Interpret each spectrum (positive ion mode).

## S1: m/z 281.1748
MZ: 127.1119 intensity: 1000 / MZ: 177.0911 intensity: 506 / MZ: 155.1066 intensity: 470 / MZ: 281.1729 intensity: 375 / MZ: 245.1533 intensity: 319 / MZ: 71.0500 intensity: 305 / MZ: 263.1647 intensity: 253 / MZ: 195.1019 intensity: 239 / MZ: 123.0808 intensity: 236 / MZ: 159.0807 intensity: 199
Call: Ion formula C16H25O4+; adduct and structure open. Estimated probability 0.99. Eluted at 3.6 min.
Peaks: m/z 281.1729 precursor; m/z 263.1647 C16H23O3+ (H2O lost); m/z 195.1019 C11H15O3+ (C5H10O lost); m/z 177.0911 C11H13O2+ (C5H12O2 lost); m/z 155.1066 C9H15O2+ (C7H10O2 lost); m/z 127.1119 C8H15O+ (C8H10O3 lost); m/z 123.0808 C8H11O+ (C8H14O3 lost); m/z 71.0500 C4H7O+

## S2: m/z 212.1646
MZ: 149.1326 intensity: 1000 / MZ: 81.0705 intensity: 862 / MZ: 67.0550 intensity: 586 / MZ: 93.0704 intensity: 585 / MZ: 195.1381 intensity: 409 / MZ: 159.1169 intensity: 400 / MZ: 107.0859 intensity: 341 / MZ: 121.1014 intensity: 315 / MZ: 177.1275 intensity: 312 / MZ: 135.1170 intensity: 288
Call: Ion formula C12H22NO2+; adduct and structure open. Estimated probability 1.00. Eluted at 3.6 min.
Peaks: m/z 195.1381 C12H19O2+ (NH3 lost); m/z 177.1275 C12H17O+ (H2O + NH3 lost); m/z 159.1169 C12H15+ (2 H2O + NH3 lost); m/z 149.1326 C11H17+ (CH5NO2 lost); m/z 135.1170 C10H15+ (C2H7NO2 lost); m/z 121.1014 C9H13+ (C3H9NO2 lost); m/z 107.0859 C8H11+ (C4H11NO2 lost); m/z 93.0704 C7H9+ (C5H13NO2 lost); m/z 81.0705 C6H9+ (C6H13NO2 lost); m/z 67.0550 C5H7+ (C7H15NO2 lost)

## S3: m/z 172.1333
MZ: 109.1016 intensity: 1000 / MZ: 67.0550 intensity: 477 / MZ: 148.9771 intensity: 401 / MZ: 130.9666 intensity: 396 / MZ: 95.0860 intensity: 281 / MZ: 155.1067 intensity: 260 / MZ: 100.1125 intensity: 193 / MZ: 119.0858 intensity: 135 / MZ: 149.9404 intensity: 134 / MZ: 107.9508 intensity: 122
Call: C9H18NO2+; most likely C9H14O2 as [M+NH4]+. No structure assigned. Estimated probability 0.93. Eluted at 3.6 min.
Peaks: m/z 155.1067 C9H15O2+ (NH3 lost); m/z 119.0858 C9H11+ (2 H2O + NH3 lost); m/z 109.1016 C8H13+ (CH5NO2 lost); m/z 95.0860 C7H11+ (C2H7NO2 lost); m/z 67.0550 C5H7+ (C4H11NO2 lost)

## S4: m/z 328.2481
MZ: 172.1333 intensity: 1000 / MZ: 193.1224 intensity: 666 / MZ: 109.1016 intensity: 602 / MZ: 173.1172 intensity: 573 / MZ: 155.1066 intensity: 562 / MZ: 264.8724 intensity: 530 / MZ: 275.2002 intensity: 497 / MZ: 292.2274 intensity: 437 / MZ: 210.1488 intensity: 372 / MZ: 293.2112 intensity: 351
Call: Ion formula C18H34NO4+; adduct and structure open. Estimated probability 1.00. Eluted at 3.7 min.
Peaks: m/z 293.2112 C18H29O3+ (H2O + NH3 lost); m/z 292.2274 C18H30NO2+ (2 H2O lost); m/z 210.1488 C12H20NO2+ (C6H14O2 lost); m/z 173.1172 C9H17O3+ (C9H17NO lost); m/z 172.1333 C9H18NO2+ (C9H16O2 lost); m/z 155.1066 C9H15O2+ (C9H19NO2 lost); m/z 109.1016 C8H13+

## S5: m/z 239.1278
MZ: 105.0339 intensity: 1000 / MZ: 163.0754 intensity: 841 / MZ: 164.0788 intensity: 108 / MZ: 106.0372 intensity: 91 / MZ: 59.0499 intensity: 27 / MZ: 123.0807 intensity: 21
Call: C13H19O4+; most likely C13H18O4 as [M+H]+. No structure assigned. Class: Benzene and substituted derivatives. Estimated probability 0.96. Eluted at 3.7 min.
Peaks: m/z 163.0754 C10H11O2+ (C3H8O2 lost); m/z 105.0339 C7H5O+ (C6H14O3 lost)

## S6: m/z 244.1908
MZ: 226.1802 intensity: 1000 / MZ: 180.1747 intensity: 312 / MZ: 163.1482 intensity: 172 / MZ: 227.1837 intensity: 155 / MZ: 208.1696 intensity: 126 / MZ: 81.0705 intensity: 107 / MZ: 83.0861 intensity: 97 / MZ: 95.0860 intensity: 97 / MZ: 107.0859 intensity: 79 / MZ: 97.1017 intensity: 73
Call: C13H26NO3+; most likely C13H25NO3 as [M+H]+. No structure assigned. Class: Fatty Acyls. Estimated probability 0.98. Eluted at 3.8 min.
Peaks: m/z 226.1802 C13H24NO2+ (H2O lost); m/z 208.1696 C13H22NO+ (2 H2O lost); m/z 180.1747 C12H22N+ (CH2O2 + H2O lost); m/z 163.1482 C12H19+ (CH7NO3 lost); m/z 107.0859 C8H11+ (C5H15NO3 lost); m/z 97.1017 C7H13+ (C6H13NO3 lost); m/z 95.0860 C7H11+ (C6H15NO3 lost); m/z 83.0861 C6H11+ (C7H15NO3 lost); m/z 81.0705 C6H9+ (C7H17NO3 lost)
Ranked candidates for C13H25NO3 [M+H]+: 13-amino-13-oxotridecanoic acid, NC(=O)CCCCCCCCCCCC(=O)O (in silico) 0.21; something else 0.79

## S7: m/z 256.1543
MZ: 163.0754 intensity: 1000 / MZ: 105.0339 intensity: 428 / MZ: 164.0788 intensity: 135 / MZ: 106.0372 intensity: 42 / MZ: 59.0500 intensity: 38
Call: C13H22NO4+; most likely C13H18O4 as [M+NH4]+. No structure assigned. Class: Benzene and substituted derivatives. Estimated probability 0.97. Eluted at 3.8 min.
Peaks: m/z 163.0754 C10H11O2+ (C3H11NO2 lost); m/z 105.0339 C7H5O+ (C6H17NO3 lost)
Ranked candidates for C13H18O4 [M+NH4]+: 1-(2-hydroxypropoxy)propan-2-yl benzoate, CC(O)COCC(C)OC(=O)c1ccccc1 0.28; 1-(1-hydroxypropan-2-yloxy)propan-2-yl benzoate, CC(CO)OCC(C)OC(=O)c1ccccc1 0.09; 2-(2-hydroxypropoxy)propyl benzoate, CC(O)COC(C)COC(=O)c1ccccc1 0.07; 2-(1-hydroxypropan-2-yloxy)propyl benzoate, CC(CO)OC(C)COC(=O)c1ccccc1 0.03; something else 0.53

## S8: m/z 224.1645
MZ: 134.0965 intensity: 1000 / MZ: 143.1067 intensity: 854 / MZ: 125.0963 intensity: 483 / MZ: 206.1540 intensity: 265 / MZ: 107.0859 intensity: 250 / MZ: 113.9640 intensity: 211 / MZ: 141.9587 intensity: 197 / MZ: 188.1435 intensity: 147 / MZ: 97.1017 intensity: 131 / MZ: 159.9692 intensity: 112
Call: Ion formula C13H22NO2+; adduct and structure open. Estimated probability 1.00. Eluted at 3.8 min.
Peaks: m/z 206.1540 C13H20NO+ (H2O lost); m/z 188.1435 C13H18N+ (2 H2O lost); m/z 143.1067 C8H15O2+ (C5H7N lost); m/z 134.0965 C9H12N+ (C4H10O2 lost); m/z 125.0963 C8H13O+ (C5H9NO lost); m/z 107.0859 C8H11+ (C5H11NO2 lost); m/z 97.1017 C7H13+ (C6H9NO2 lost)

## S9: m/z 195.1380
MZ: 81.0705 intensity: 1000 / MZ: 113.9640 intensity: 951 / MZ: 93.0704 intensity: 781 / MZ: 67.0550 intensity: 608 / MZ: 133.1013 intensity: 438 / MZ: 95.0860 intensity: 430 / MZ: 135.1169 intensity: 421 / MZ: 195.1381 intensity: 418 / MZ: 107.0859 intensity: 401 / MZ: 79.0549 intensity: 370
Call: Ion formula C12H19O2+; adduct and structure open. Estimated probability 1.00. Eluted at 3.9 min.
Peaks: m/z 195.1381 precursor; m/z 135.1169 C10H15+ (C2H4O2 lost); m/z 133.1013 C10H13+ (C2H6O2 lost); m/z 107.0859 C8H11+ (C4H8O2 lost); m/z 95.0860 C7H11+ (C5H8O2 lost); m/z 93.0704 C7H9+ (C5H10O2 lost); m/z 81.0705 C6H9+ (C6H10O2 lost); m/z 79.0549 C6H7+ (C6H12O2 lost); m/z 67.0550 C5H7+ (C7H12O2 lost)

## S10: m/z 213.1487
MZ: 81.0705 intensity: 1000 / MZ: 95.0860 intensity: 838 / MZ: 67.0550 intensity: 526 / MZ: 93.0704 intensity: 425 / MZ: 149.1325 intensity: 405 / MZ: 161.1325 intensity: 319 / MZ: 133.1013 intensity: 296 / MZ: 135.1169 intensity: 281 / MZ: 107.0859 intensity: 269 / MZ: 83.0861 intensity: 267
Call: Ion formula C12H21O3+; adduct and structure open. Estimated probability 1.00. Eluted at 3.9 min.
Peaks: m/z 149.1325 C11H17+ (CH2O2 + H2O lost); m/z 135.1169 C10H15+ (C2H6O3 lost); m/z 133.1013 C10H13+ (C2H8O3 lost); m/z 107.0859 C8H11+ (C4H10O3 lost); m/z 95.0860 C7H11+ (C5H10O3 lost); m/z 93.0704 C7H9+ (C5H12O3 lost); m/z 83.0861 C6H11+ (C6H10O3 lost); m/z 81.0705 C6H9+ (C6H12O3 lost); m/z 67.0550 C5H7+ (C7H14O3 lost)
Ranked candidates for C12H22O4 [M+H-H2O]+: Dodecanedioic acid, O=C(O)CCCCCCCCCCC(=O)O 0.13; something else 0.87

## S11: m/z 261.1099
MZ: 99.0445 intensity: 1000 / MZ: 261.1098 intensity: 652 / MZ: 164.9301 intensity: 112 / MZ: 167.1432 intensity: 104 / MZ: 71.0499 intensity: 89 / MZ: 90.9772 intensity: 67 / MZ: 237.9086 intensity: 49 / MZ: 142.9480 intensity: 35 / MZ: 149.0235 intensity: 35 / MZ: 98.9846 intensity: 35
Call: C13H18NaO4+; most likely C13H18O4 as [M+Na]+. No structure assigned. Class: Benzene and substituted derivatives. Another ion of the same compound would help confirm this. Estimated probability 0.93. Eluted at 3.9 min.
Peaks: m/z 261.1098 precursor; m/z 99.0445 C5H7O2+ (C8H11NaO2 lost); m/z 71.0499 C4H7O+ (C9H11NaO3 lost)

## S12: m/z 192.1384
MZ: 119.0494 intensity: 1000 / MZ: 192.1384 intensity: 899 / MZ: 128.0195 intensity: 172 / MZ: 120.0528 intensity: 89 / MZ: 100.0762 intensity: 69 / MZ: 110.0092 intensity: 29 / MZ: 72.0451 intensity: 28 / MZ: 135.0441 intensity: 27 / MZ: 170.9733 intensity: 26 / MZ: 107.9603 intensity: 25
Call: Ion formula C12H18NO+; adduct and structure open. Class: Benzene and substituted derivatives. Estimated probability 1.00. Eluted at 4.0 min.
Peaks: m/z 192.1384 precursor; m/z 119.0494 C8H7O+ (C4H11N lost); m/z 100.0762 C5H10NO+ (C7H8 lost)

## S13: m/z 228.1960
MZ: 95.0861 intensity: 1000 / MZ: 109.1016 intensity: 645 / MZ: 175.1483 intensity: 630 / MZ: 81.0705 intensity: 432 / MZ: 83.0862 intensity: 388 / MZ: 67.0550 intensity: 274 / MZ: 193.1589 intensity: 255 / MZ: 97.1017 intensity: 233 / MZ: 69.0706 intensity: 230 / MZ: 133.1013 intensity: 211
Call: Ion formula C13H26NO2+; adduct and structure open. Class: Fatty Acyls. Estimated probability 1.00. Eluted at 4.0 min.
Peaks: m/z 193.1589 C13H21O+ (H2O + NH3 lost); m/z 175.1483 C13H19+ (2 H2O + NH3 lost); m/z 133.1013 C10H13+ (C3H13NO2 lost); m/z 109.1016 C8H13+ (C5H13NO2 lost); m/z 97.1017 C7H13+ (C6H13NO2 lost); m/z 95.0861 C7H11+ (C6H15NO2 lost); m/z 83.0862 C6H11+ (C7H15NO2 lost); m/z 81.0705 C6H9+ (C7H17NO2 lost); m/z 69.0706 C5H9+ (C8H17NO2 lost); m/z 67.0550 C5H7+ (C8H19NO2 lost)

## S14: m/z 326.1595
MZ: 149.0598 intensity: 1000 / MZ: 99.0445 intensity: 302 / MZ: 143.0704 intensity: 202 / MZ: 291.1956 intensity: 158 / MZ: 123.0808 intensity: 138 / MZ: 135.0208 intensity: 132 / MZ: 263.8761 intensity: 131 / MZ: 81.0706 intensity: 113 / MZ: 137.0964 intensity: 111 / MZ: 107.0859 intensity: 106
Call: C16H24NO6+; most likely C16H20O6 as [M+NH4]+. No structure assigned. Class: Benzene and substituted derivatives. Estimated probability 0.96. Eluted at 4.1 min.
Peaks: m/z 149.0598 C9H9O2+ (C7H15NO4 lost); m/z 143.0704 C7H11O3+ (C9H13NO3 lost); m/z 137.0964 C9H13O+ (C7H11NO5 lost); m/z 123.0808 C8H11O+; m/z 107.0859 C8H11+; m/z 99.0445 C5H7O2+; m/z 81.0706 C6H9+
Ranked candidates for C16H20O6 [M+NH4]+: CC(=O)CCC(=O)OCCOCCOC(=O)c1ccccc1 (in silico) 0.14; something else 0.86

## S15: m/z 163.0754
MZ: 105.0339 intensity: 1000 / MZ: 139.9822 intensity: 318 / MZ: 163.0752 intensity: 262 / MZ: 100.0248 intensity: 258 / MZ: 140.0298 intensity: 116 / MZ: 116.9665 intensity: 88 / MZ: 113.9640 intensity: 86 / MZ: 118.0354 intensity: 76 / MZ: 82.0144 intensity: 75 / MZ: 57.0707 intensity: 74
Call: Ion formula C10H11O2+; adduct and structure open. Estimated probability 0.98. Eluted at 4.1 min.
Peaks: m/z 163.0752 precursor; m/z 105.0339 C7H5O+ (C3H6O lost)
Ranked candidates for C10H10O2 [M+H]+: Allyl benzoate, C=CCOC(=O)c1ccccc1 0.30; Benzoylacetone, CC(=O)CC(=O)c1ccccc1 0.04; something else 0.66

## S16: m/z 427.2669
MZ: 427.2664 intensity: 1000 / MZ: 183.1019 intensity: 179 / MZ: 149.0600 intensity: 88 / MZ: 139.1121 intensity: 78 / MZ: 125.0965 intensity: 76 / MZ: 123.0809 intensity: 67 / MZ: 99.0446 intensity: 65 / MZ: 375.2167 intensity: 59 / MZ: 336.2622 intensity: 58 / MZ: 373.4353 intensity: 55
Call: C21H40NaO7+; most likely C21H40O7 as [M+Na]+. No structure assigned. Another ion of the same compound would help confirm this. Estimated probability 0.91. Eluted at 4.2 min.
Peaks: m/z 427.2664 precursor; m/z 183.1019 C10H15O3+; m/z 149.0600 C9H9O2+; m/z 139.1121 C9H15O+; m/z 125.0965 C8H13O+; m/z 123.0809 C8H11O+; m/z 99.0446 C5H7O2+

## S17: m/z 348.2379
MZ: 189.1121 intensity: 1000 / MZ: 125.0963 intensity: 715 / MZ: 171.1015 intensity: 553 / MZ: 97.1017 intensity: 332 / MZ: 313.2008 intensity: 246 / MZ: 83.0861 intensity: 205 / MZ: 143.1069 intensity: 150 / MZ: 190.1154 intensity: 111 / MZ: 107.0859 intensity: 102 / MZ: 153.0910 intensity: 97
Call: C17H34NO6+; most likely C17H30O6 as [M+NH4]+. No structure assigned. Class: Fatty Acyls. Estimated probability 0.95. Eluted at 4.4 min.
Peaks: m/z 189.1121 C9H17O4+ (C8H17NO2 lost); m/z 171.1015 C9H15O3+ (C8H19NO3 lost); m/z 153.0910 C9H13O2+ (C8H21NO4 lost); m/z 143.1069 C8H15O2+; m/z 125.0963 C8H13O+; m/z 107.0859 C8H11+; m/z 97.1017 C7H13+; m/z 83.0861 C6H11+

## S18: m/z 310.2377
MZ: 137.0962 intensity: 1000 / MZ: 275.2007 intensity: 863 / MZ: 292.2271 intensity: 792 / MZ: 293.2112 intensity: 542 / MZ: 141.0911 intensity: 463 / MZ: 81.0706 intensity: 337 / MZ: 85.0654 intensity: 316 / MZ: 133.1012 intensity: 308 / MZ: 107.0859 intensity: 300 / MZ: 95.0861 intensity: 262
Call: Ion formula C18H32NO3+; adduct and structure open. Estimated probability 0.99. Eluted at 4.4 min.
Peaks: m/z 293.2112 C18H29O3+ (NH3 lost); m/z 292.2271 C18H30NO2+ (H2O lost); m/z 275.2007 C18H27O2+ (H2O + NH3 lost); m/z 141.0911 C8H13O2+ (C10H19NO lost); m/z 137.0962 C9H13O+ (C9H19NO2 lost); m/z 133.1012 C10H13+ (C8H19NO3 lost); m/z 107.0859 C8H11+; m/z 95.0861 C7H11+; m/z 85.0654 C5H9O+; m/z 81.0706 C6H9+

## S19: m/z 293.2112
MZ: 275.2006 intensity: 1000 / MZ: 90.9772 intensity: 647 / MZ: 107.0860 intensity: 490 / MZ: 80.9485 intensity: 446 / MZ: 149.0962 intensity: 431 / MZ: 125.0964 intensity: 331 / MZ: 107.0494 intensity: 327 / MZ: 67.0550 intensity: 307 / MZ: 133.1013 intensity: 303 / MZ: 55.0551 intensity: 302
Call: Ion formula C18H29O3+; adduct and structure open. Estimated probability 1.00. Eluted at 4.5 min.
Peaks: m/z 275.2006 C18H27O2+ (H2O lost); m/z 149.0962 C10H13O+ (C8H16O2 lost); m/z 133.1013 C10H13+ (C8H16O3 lost); m/z 125.0964 C8H13O+ (C10H16O2 lost); m/z 107.0860 C8H11+ (C10H18O3 lost); m/z 107.0494 C7H7O+ (C11H22O2 lost); m/z 67.0550 C5H7+; m/z 55.0551 C4H7+

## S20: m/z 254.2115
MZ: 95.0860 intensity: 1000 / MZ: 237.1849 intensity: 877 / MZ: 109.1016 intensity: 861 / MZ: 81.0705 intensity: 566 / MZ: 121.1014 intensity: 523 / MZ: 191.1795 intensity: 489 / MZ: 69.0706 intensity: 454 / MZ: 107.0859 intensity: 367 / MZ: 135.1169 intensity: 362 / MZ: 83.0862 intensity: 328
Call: Ion formula C15H28NO2+; adduct and structure open. Estimated probability 1.00. Eluted at 4.5 min.
Peaks: m/z 237.1849 C15H25O2+ (NH3 lost); m/z 191.1795 C14H23+ (CH5NO2 lost); m/z 135.1169 C10H15+ (C5H13NO2 lost); m/z 121.1014 C9H13+ (C6H15NO2 lost); m/z 109.1016 C8H13+ (C7H15NO2 lost); m/z 107.0859 C8H11+ (C7H17NO2 lost); m/z 95.0860 C7H11+ (C8H17NO2 lost); m/z 83.0862 C6H11+ (C9H17NO2 lost); m/z 81.0705 C6H9+ (C9H19NO2 lost); m/z 69.0706 C5H9+ (C10H19NO2 lost)

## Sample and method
Source: Homo sapiens
Instrument: Q Exactive
Study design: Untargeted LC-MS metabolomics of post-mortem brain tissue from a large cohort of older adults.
Sample metadata: material: brain tissue
Project: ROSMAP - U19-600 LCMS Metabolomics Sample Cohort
